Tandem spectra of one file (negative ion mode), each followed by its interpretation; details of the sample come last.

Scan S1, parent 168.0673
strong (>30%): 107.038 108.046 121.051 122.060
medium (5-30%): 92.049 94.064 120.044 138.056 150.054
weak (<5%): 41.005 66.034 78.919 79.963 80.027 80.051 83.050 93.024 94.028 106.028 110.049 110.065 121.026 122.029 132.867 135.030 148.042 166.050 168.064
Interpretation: [M-H]- of pyridoxine (C8H11NO3); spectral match. Cc1ncc(CO)c(CO)c1O. Compound class: Organoheterocyclic compounds / Pyridines and derivatives. Observed at 92 s.
Peak formulas, by exact mass: m/z 80.051 C5H6N- (C3H4O3 lost); m/z 92.049 C6H6N- (C2H4O3 lost); m/z 108.046 C6H6NO- (C2H4O2 lost); m/z 122.060 C7H8NO- (CH2O2 lost); m/z 138.056 C7H8NO2- (CH2O lost)

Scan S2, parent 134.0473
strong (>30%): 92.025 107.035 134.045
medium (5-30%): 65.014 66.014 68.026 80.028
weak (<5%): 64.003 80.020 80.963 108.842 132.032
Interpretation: Level 2: Adenine | C5H5N5 | [M-H]- | Nc1ncnc2[nH]cnc12. Class: Organoheterocyclic compounds > Imidazopyrimidines. Observed at 96 s.
Peak formulas, by exact mass: m/z 65.014 C3HN2- (C2H3N3 lost); m/z 92.025 C4H2N3- (CH2N2 lost); m/z 107.035 C4H3N4- (HCN lost)

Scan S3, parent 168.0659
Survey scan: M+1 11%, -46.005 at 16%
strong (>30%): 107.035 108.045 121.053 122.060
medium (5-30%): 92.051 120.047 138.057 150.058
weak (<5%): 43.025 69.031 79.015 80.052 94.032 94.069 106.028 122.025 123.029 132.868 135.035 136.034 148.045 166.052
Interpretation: Level 2: pyridoxine | C8H11NO3 | [M-H]- | Cc1ncc(CO)c(CO)c1O. (Pyridines and derivatives). Observed at 96 s.
Peak formulas, by exact mass: m/z 80.052 C5H6N- (C3H4O3 lost); m/z 92.051 C6H6N- (C2H4O3 lost); m/z 108.045 C6H6NO- (C2H4O2 lost); m/z 120.047 C7H6NO- (CH4O2 lost); m/z 122.060 C7H8NO- (CH2O2 lost)

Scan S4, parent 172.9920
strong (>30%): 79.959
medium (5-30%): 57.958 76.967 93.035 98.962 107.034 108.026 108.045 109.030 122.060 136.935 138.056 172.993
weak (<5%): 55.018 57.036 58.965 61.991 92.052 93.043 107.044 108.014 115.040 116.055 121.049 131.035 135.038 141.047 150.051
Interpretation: Unknown. Observed at 96 s.

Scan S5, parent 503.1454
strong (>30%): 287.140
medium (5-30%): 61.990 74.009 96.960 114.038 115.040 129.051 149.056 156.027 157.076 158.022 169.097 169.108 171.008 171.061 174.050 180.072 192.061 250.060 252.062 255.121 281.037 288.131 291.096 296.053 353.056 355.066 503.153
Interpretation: No annotation. Observed at 96 s.

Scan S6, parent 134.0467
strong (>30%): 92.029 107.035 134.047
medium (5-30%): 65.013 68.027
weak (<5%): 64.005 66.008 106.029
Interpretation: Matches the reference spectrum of Adenine. Formula C5H5N5, ion [M-H]-, structure c12nc[nH]c1ncnc2N. (Imidazopyrimidines). Observed at 100 s.
Peak formulas, by exact mass: m/z 107.035 C4H3N4- (HCN lost); m/z 134.047 C5H4N5- precursor

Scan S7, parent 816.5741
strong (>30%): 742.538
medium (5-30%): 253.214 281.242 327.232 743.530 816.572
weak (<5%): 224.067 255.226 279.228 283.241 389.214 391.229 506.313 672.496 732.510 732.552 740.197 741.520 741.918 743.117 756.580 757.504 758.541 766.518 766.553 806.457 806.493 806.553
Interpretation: [M+CH3COO]- of PC 34:2, C42H80NO8P. Observed at 108 s.
Peak formulas, by exact mass: m/z 742.538 C41H77NO8P- (C3H6O2 lost); m/z 816.572 C44H83NO10P- precursor

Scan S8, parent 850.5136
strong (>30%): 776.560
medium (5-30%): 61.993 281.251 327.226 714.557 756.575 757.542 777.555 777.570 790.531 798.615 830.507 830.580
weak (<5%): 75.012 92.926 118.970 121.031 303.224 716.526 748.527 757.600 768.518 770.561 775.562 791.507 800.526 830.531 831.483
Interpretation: Not annotated. Observed at 116 s.

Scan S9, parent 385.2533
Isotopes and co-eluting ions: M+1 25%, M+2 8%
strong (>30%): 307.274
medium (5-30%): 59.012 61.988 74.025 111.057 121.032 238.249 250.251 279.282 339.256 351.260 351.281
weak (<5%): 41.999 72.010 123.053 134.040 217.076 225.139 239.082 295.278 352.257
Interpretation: The ion is C20H37N2O3S-. Class: Carboxylic acids and derivatives. Observed at 123 s.
Peak formulas, by exact mass: m/z 74.025 C2H4NO2-; m/z 111.057 C5H7N2O-; m/z 121.032 C4H9O2S-; m/z 279.282 C18H35N2-; m/z 307.274 C19H35N2O- (CH2O2S lost)

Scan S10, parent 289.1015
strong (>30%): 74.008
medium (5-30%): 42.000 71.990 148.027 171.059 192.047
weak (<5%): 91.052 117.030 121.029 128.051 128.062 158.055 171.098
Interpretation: Ion C15H17N2O2S-, likely [M-H]- of C15H18N2O2S; structure open. Observed at 125 s.
Possible structures for C15H18N2O2S [M-H]- (probability): CC1(C)CN2C(=O)C(NC(=O)Cc3ccccc3)C2S1 (in silico) 0.20; not listed 0.80
Peak formulas, by exact mass: m/z 42.000 CNO-; m/z 74.008 C2H4NS-; m/z 171.059 C7H11N2OS-; m/z 192.047 C10H10NOS- (C5H7NO lost)

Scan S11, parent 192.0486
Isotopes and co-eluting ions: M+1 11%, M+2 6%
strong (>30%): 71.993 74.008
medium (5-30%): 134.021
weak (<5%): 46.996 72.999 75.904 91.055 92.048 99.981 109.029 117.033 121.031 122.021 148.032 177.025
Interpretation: Ion C10H10NOS-, likely [M-H]- of C10H11NOS; structure open. Class: Benzene and substituted derivatives. Observed at 128 s.
Possible structures for C10H11NOS [M-H]- (probability): N-ethanethioyl-2-phenylacetamide, CC(=S)NC(=O)Cc1ccccc1 0.20; O=C(Cc1ccccc1)NC=CS (in silico) 0.10; not listed 0.70
Peak formulas, by exact mass: m/z 74.008 C2H4NS-; m/z 117.033 C8H5O- (C2H5NS lost)

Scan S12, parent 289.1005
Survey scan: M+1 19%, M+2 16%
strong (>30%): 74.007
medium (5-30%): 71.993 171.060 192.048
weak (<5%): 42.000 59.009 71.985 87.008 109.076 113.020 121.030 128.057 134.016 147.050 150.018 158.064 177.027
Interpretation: Ion C15H17N2O2S-, likely [M-H]- of C15H18N2O2S; structure open. Observed at 128 s.
Possible structures for C15H18N2O2S [M-H]- (probability): CC1(C)CN2C(=O)C(NC(=O)Cc3ccccc3)C2S1 (in silico) 0.20; not listed 0.80
Peak formulas, by exact mass: m/z 74.007 C2H4NS-; m/z 121.030 C7H5O2-; m/z 171.060 C7H11N2OS-; m/z 192.048 C10H10NOS- (C5H7NO lost)

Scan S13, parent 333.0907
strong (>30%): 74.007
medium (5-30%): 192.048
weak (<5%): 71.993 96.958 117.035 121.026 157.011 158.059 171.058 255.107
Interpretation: C16H18N2O4S, seen as [M-H]-. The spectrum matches Penicillin G, CC1(C)SC2C(N=C(O)Cc3ccccc3)C(=O)N2C1C(=O)O (MSI level 2). Belongs to Carboxylic acids and derivatives. Observed at 128 s.
Peak formulas, by exact mass: m/z 74.007 C2H4NS-; m/z 117.035 C8H5O-; m/z 192.048 C10H10NOS-

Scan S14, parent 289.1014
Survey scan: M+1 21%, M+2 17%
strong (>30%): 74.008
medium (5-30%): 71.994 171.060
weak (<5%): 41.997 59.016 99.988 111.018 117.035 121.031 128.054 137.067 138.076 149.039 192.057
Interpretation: Ion C15H17N2O2S-, likely [M-H]- of C15H18N2O2S; structure open. Observed at 131 s.
Possible structures for C15H18N2O2S [M-H]- (probability): CC1(C)CN2C(=O)C(NC(=O)Cc3ccccc3)C2S1 (in silico) 0.20; not listed 0.80
Peak formulas, by exact mass: m/z 74.008 C2H4NS-; m/z 128.054 C6H10NS-; m/z 171.060 C7H11N2OS-

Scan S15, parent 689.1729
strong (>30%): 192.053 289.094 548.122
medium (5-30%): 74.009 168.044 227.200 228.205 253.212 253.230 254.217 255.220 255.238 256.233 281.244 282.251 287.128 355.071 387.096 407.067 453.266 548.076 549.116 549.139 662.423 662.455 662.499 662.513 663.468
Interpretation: The ion is C32H34N4NaO8S2-. This ion alone may not settle the call. Observed at 131 s.

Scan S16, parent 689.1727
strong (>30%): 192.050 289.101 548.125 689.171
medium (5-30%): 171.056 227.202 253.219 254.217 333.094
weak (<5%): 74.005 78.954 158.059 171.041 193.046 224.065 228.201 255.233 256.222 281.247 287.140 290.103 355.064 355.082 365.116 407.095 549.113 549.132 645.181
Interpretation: The ion is C32H34N4NaO8S2-. This ion alone may not settle the call. Observed at 133 s.

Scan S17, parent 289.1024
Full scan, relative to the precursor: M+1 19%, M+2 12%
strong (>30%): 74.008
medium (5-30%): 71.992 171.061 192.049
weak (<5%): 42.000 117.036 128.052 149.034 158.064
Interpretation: Ion C15H17N2O2S-, likely [M-H]- of C15H18N2O2S; structure open. Observed at 134 s.
Possible structures for C15H18N2O2S [M-H]- (probability): CC1(C)CN2C(=O)C(NC(=O)Cc3ccccc3)C2S1 (in silico) 0.20; not listed 0.80
Peak formulas, by exact mass: m/z 71.992 C2H2NS-; m/z 74.008 C2H4NS-; m/z 192.049 C10H10NOS- (C5H7NO lost)

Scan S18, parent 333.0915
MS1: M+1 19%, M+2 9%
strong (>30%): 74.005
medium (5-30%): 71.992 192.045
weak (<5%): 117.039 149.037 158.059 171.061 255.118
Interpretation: Neutral formula C16H18N2O4S ([M-H]-); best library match Penicillin G, SMILES CC1(C)SC2C(N=C(O)Cc3ccccc3)C(=O)N2C1C(=O)O. (Organic acids and derivatives / Carboxylic acids and derivatives). Observed at 135 s.
Peak formulas, by exact mass: m/z 71.992 C2H2NS-; m/z 117.039 C5H9OS-

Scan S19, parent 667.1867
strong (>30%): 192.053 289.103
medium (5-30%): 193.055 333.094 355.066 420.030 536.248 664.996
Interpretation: The ion is C32H35N4O8S2-. Class: Peptidomimetics. Observed at 135 s.
Possible structures for C16H18N2O4S [2M-H]- (probability): Penicillin G, CC1(C)SC2C(NC(=O)Cc3ccccc3)C(=O)N2C1C(=O)O 0.30; benzylpenillic acid, CC1(C)SC2C(C(=O)O)N=C(Cc3ccccc3)N2C1C(=O)O 0.03; not listed 0.67
Peak formulas, by exact mass: m/z 192.053 C7H14NOS2-

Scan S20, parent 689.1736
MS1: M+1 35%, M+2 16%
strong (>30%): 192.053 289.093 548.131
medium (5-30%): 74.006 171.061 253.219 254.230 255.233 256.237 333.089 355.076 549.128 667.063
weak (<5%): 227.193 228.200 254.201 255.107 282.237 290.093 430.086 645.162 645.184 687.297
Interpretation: The ion is C32H34N4NaO8S2-. This ion alone may not settle the call. Observed at 135 s.
Peak formulas, by exact mass: m/z 74.006 C2H4NS-; m/z 171.061 C3H11N2O6-

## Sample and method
Organism: Homo sapiens
Mass spectrometer: ABI Sciex 6600 TripleTOF
Study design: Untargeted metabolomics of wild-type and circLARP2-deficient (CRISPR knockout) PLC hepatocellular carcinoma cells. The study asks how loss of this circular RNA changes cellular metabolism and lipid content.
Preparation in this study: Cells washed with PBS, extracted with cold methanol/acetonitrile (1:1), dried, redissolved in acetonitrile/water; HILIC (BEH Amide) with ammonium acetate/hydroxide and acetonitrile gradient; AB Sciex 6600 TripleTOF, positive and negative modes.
Material: Cultured cells
Strain: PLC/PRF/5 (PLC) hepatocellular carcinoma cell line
Genotype: circLARP2 knockout
Sample: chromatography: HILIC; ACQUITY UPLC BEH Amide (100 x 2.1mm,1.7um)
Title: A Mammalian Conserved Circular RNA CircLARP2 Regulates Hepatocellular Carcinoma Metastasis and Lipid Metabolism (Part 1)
